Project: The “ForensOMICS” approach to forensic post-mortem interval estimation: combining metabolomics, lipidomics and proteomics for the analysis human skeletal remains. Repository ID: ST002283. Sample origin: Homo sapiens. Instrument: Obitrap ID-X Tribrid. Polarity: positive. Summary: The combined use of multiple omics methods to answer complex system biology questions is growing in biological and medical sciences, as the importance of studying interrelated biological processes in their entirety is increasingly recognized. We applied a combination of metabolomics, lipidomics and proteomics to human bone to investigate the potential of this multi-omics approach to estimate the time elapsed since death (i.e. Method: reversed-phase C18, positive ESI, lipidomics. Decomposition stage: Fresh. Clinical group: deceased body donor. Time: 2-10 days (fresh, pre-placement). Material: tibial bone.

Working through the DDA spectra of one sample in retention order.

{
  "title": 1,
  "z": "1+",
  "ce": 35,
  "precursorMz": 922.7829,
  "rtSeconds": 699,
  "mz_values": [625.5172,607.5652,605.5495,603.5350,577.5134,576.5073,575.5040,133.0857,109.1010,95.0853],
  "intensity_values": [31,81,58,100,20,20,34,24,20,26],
  "label": ["C41H69O4+","C39H75O4+","C39H73O4+","C39H71O4+","","","C37H67O4+","","C8H13+","C7H11+"]
}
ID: [M+NH4]+ of TG 56:7, C59H100O6 (rule-based lipid annotation). Only the total of carbons and double bonds is known.

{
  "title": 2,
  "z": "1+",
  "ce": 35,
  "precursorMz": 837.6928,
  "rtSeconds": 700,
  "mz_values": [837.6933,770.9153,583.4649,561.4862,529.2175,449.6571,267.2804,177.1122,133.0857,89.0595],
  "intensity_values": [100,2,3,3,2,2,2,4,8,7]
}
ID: Ion formula probably C52H94NaO6+.

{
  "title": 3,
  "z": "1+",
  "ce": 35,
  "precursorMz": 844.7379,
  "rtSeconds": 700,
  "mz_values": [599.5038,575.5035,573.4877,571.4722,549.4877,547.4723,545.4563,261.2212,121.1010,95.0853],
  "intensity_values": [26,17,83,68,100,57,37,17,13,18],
  "label": ["C39H67O4+","C37H67O4+","C37H65O4+","C37H63O4+","C35H65O4+","C35H63O4+","C35H61O4+","C18H29O+","C9H13+","C7H11+"]
}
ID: triacylglycerol; TG 50:4; C53H94O6; [M+NH4]+.
